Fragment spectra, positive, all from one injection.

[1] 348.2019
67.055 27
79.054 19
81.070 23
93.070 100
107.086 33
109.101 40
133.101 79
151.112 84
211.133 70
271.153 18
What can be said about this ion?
Ion formula C16H30NO7+; adduct and structure open. Estimated probability 1.00. Observed at 4.3 min.
Fragment ions: 67.055 = C5H7+; 79.054 = C6H7+; 81.070 = C6H9+; 93.070 = C7H9+; 107.086 = C8H11+; 109.101 = C8H13+; 151.112 = C10H15O+ (C6H15NO6 lost); 211.133 = C12H19O3+ (C4H11NO4 lost); 271.153 = C14H23O5+ (C2H7NO2 lost)

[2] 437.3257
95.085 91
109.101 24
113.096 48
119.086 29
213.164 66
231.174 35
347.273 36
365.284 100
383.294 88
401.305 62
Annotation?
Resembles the [M+H-H2O]+ spectrum of 5beta-Bufol (CC(CCCC(C)(O)CO)C1CCC2C3C(O)CC4CC(O)CCC4(C)C3CC(O)C12C, m/z 435.3469); the precursor differs by +O -CH2. (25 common, 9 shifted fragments) Ion formula C26H45O5+. Treat the relationship as a lead only. Observed at 4.5 min.
Fragment ions: 95.085 = C7H11+; 109.101 = C8H13+; 119.086 = C9H11+; 213.164 = C16H21+; 231.174 = C16H23O+; 365.284 = C26H37O+ (H8O4 lost); 383.294 = C26H39O2+ (3 H2O lost); 401.305 = C26H41O3+ (2 H2O lost)

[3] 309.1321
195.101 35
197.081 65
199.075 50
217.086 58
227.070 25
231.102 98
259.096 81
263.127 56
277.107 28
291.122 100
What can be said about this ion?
C16H21O6+ fits the precursor and fragments; [M+H]+ of C16H20O6. Structure not assigned. Observed at 4.4 min.
Fragment ions: 195.101 = C11H15O3+ (C5H6O3 lost); 197.081 = C10H13O4+ (C6H8O2 lost); 199.075 = C13H11O2+ (C3H10O4 lost); 217.086 = C13H13O3+ (C3H8O3 lost); 227.070 = C14H11O3+ (C2H10O3 lost); 231.102 = C14H15O3+ (C2H6O3 lost); 259.096 = C15H15O4+ (CH6O2 lost); 263.127 = C15H19O4+ (CH2O2 lost); 277.107 = C15H17O5+ (CH4O lost); 291.122 = C16H19O5+ (H2O lost)

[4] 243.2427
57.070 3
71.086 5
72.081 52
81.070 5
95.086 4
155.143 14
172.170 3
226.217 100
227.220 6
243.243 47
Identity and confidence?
Ion C14H31N2O+, likely [M+H]+ of C14H30N2O; structure open. Estimated probability 0.99. Observed at 4.5 min.
Possible structures for C14H30N2O [M+H]+ (probability): 12% N-(4-aminobutyl)decanamide, CCCCCCCCCC(=O)NCCCCN (in silico); 88% not listed
Fragment ions: 71.086 = C5H11+ (C9H20N2O lost); 72.081 = C4H10N+ (C10H21NO lost); 81.070 = C6H9+ (C8H22N2O lost); 155.143 = C10H19O+ (C4H12N2 lost); 226.217 = C14H28NO+ (NH3 lost); 243.243 = C14H31N2O+ precursor

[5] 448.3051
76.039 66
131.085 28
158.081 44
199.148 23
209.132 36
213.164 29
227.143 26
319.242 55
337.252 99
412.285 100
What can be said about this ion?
[M+H-H2O]+ of glycocholic acid (C26H43NO6); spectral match. C12(C)C(O)CC3C(C(O)CC4CC(O)CCC43C)C1CCC2C(C)CCC(O)=NCC(=O)O. Observed at 4.5 min.
Fragment ions: 76.039 = C2H6NO2+; 131.085 = C10H11+; 158.081 = C7H12NO3+; 199.148 = C15H19+; 209.132 = C16H17+; 213.164 = C16H21+; 227.143 = C16H19O+; 319.242 = C24H31+ (C2H11NO5 lost); 337.252 = C24H33O+ (C2H9NO4 lost); 412.285 = C26H38NO3+ (2 H2O lost)

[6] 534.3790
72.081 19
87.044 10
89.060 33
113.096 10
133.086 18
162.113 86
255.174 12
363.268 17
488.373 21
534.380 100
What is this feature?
Ion formula C31H52NO6+; adduct and structure open. Estimated probability 0.95. Observed at 4.3 min.
Fragment ions: 72.081 = C4H10N+; 87.044 = C4H7O2+; 113.096 = C7H13O+; 162.113 = C7H16NO3+; 255.174 = C18H23O+; 488.373 = C30H50NO4+ (CH2O2 lost); 534.380 = C31H52NO6+ precursor

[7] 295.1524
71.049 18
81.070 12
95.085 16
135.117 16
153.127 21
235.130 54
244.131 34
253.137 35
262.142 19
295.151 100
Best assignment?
Ion C14H24NaO5+, likely [M+Na]+ of C14H24O5; structure open. Estimated probability 0.90. Observed at 4.5 min.
Possible structures for C14H24O5 [M+Na]+ (probability): 8% CC(=O)OC1CC(C(C)(C)O)C(OC(C)=O)CC1C; 3% [(E)-6-acetyloxy-7-hydroxy-3,7-dimethyloct-2-enyl] acetate, CC(=O)OCC=C(C)CCC(OC(C)=O)C(C)(C)O; 89% not listed
Fragment ions: 71.049 = C4H7O+; 81.070 = C6H9+; 95.085 = C7H11+; 135.117 = C10H15+ (C4H9NaO5 lost); 153.127 = C10H17O+ (C4H7NaO4 lost); 235.130 = C12H20NaO3+ (C2H4O2 lost); 295.151 = C14H24NaO5+ precursor

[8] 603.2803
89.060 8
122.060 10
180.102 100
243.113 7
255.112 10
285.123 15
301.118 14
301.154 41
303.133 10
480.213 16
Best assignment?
Ion C33H39N4O7+, likely [M+H]+ of C33H38N4O7; structure open. Estimated probability 0.96. Observed at 4.3 min.
Fragment ions: 122.060 = C7H8NO+; 180.102 = C10H14NO2+; 243.113 = C14H15N2O2+; 255.112 = C15H15N2O2+; 285.123 = C16H17N2O3+; 301.118 = C16H17N2O4+; 301.154 = C17H21N2O3+; 303.133 = C16H19N2O4+; 480.213 = C26H30N3O6+ (C7H9NO lost)

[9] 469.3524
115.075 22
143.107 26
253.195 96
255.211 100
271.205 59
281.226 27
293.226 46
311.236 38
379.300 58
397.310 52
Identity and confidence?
Ion C27H49O6+, likely [M+H]+ of C27H48O6; structure open. Class: Steroids and steroid derivatives. Estimated probability 0.92. Observed at 4.3 min.
Fragment ions: 115.075 = C6H11O2+; 143.107 = C8H15O2+; 253.195 = C19H25+; 255.211 = C19H27+; 379.300 = C27H39O+ (H10O5 lost); 397.310 = C27H41O2+ (H8O4 lost)

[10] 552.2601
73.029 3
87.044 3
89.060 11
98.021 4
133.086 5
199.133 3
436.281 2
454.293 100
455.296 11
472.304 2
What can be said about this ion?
Ion C26H43NNaO8S+, likely [M+Na]+ of C26H43NO8S; structure open. Estimated probability 0.92. Observed at 4.3 min.
Fragment ions: 89.060 = C4H9O2+; 454.293 = C26H41NNaO4+ (H2O4S lost)

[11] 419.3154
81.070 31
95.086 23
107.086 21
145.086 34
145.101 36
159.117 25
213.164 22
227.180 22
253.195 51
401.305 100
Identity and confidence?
Level 3: related to the [M+H-2H2O]+ ion of a known compound, CC(CCC(O)CCO)C1CCC2C3C(O)CC4CC(O)CCC4(C)C3CC(O)C12C, with +O (+15.9949 Da). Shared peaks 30, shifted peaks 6. That gives C26H43O4+. Treat the relationship as a lead only. Observed at 4.4 min.
Fragment ions: 95.086 = C7H11+; 107.086 = C8H11+; 145.101 = C11H13+; 159.117 = C12H15+; 213.164 = C16H21+; 227.180 = C17H23+ (C9H20O4 lost); 401.305 = C26H41O3+ (H2O lost)

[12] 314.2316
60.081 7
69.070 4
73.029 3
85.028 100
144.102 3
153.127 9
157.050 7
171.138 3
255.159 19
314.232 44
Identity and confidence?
Level 3: CAR 10:1 | C17H31NO4 | [M+H]+. Observed at 4.5 min.
Fragment ions: 60.081 = C3H10N+; 85.028 = C4H5O2+; 153.127 = C10H17O+ (C7H15NO3 lost); 157.050 = C7H9O4+ (C10H23N lost); 255.159 = C14H23O4+ (C3H9N lost); 314.232 = C17H32NO4+ precursor

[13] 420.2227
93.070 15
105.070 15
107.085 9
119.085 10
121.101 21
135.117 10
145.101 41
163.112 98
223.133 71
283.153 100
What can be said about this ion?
Ion C19H34NO9+, likely [M+NH4]+ of C19H30O9; structure open. Estimated probability 0.99. Observed at 4.3 min.
Possible structures for C19H30O9 [M+NH4]+ (probability): 7% CC(=O)OCC(OC(C)=O)C(OC(C)=O)C1OC(C)(C)CC(OC(C)=O)C1C; 3% CCC(OC(C)=O)C(C)C1OC(OC(C)=O)(C(=O)OC)CC(OC(C)=O)C1C; 90% not listed
Fragment ions: 93.070 = C7H9+; 105.070 = C8H9+; 107.085 = C8H11+; 119.085 = C9H11+; 121.101 = C9H13+; 135.117 = C10H15+; 145.101 = C11H13+; 163.112 = C11H15O+; 223.133 = C13H19O3+ (C6H15NO6 lost); 283.153 = C15H23O5+ (C4H11NO4 lost)

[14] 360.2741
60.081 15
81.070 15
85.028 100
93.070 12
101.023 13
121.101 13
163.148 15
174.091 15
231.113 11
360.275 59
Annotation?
Level 3: CAR 12:0;O | C19H37NO5 | [M+H]+. Only the carbons, unsaturation and extra oxygens of the chain are known. Observed at 4.5 min.
Fragment ions: 60.081 = C3H10N+; 81.070 = C6H9+; 85.028 = C4H5O2+; 93.070 = C7H9+; 101.023 = C4H5O3+; 121.101 = C9H13+; 163.148 = C12H19+ (C7H19NO5 lost); 174.091 = C11H12NO+ (C8H26O4 lost); 360.275 = C19H38NO5+ precursor

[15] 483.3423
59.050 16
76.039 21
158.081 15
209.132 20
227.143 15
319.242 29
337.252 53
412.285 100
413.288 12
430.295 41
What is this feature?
Level 2: glycocholic acid | C26H43NO6 | [M+NH4]+ | CC(CCC(O)=NCC(=O)O)C1CCC2C3C(O)CC4CC(O)CCC4(C)C3CC(O)C12C No standard was run, so an isomer is possible. Observed at 4.5 min.
Fragment ions: 76.039 = C2H6NO2+; 158.081 = C7H12NO3+; 209.132 = C16H17+; 227.143 = C16H19O+; 319.242 = C24H31+ (C2H16N2O6 lost); 337.252 = C24H33O+ (C2H14N2O5 lost); 412.285 = C26H38NO3+ (H9NO3 lost); 430.295 = C26H40NO4+ (2 H2O + NH3 lost)

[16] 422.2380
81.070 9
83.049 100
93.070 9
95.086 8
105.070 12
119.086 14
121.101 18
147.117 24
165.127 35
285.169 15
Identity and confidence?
Ion C19H36NO9+, likely [M+NH4]+ of C19H32O9; structure open. Estimated probability 0.98. Observed at 4.3 min.
Fragment ions: 81.070 = C6H9+; 83.049 = C5H7O+; 93.070 = C7H9+; 95.086 = C7H11+; 105.070 = C8H9+; 119.086 = C9H11+; 121.101 = C9H13+; 147.117 = C11H15+; 165.127 = C11H17O+; 285.169 = C15H25O5+ (C4H11NO4 lost)

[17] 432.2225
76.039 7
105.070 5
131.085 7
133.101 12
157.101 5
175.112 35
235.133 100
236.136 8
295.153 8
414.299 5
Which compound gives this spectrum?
Ion C20H34NO9+, likely [M+NH4]+ of C20H30O9; structure open. Estimated probability 0.97. Observed at 4.5 min.
Fragment ions: 105.070 = C8H9+; 131.085 = C10H11+; 157.101 = C12H13+; 175.112 = C12H15O+; 235.133 = C14H19O3+ (C6H15NO6 lost); 295.153 = C16H23O5+ (C4H11NO4 lost)

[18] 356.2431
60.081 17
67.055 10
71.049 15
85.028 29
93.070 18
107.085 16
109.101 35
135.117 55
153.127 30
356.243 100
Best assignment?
CAR 12:2;O, C19H33NO5, [M+H]+; acylcarnitine by its class-specific fragments. Observed at 4.3 min.
Fragment ions: 60.081 = C3H10N+; 67.055 = C5H7+; 71.049 = C4H7O+; 85.028 = C4H5O2+; 93.070 = C7H9+; 107.085 = C8H11+; 109.101 = C8H13+; 135.117 = C10H15+; 153.127 = C10H17O+; 356.243 = C19H34NO5+ precursor

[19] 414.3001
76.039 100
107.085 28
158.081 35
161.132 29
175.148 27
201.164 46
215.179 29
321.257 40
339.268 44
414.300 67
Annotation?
Ion formula C26H40NO3+; adduct and structure open. Estimated probability 1.00. Observed at 4.3 min.
Fragment ions: 76.039 = C2H6NO2+; 107.085 = C8H11+; 158.081 = C7H12NO3+; 161.132 = C12H17+; 175.148 = C13H19+; 201.164 = C15H21+; 215.179 = C16H23+ (C10H17NO3 lost); 321.257 = C24H33+ (C2H7NO3 lost); 339.268 = C24H35O+ (C2H5NO2 lost); 414.300 = C26H40NO3+ precursor

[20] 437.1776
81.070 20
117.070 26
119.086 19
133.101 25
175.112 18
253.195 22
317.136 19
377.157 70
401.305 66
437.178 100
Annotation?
Ion C20H30NaO9+, likely [M+Na]+ of C20H30O9; structure open. Estimated probability 0.99. Observed at 4.4 min.
Fragment ions: 81.070 = C6H9+; 117.070 = C9H9+; 119.086 = C9H11+; 175.112 = C12H15O+; 317.136 = C16H22NaO5+ (C4H8O4 lost); 377.157 = C18H26NaO7+ (C2H4O2 lost); 437.178 = C20H30NaO9+ precursor

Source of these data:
Sample origin: Homo sapiens
Mass spectrometer: Q Exactive
Study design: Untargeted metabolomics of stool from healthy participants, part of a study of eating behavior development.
Method: C18 RP-UHPLC, Q Exactive, positive mode
Clinical group: healthy
Extract: ethanol-water (9:1)
Material: stool
Data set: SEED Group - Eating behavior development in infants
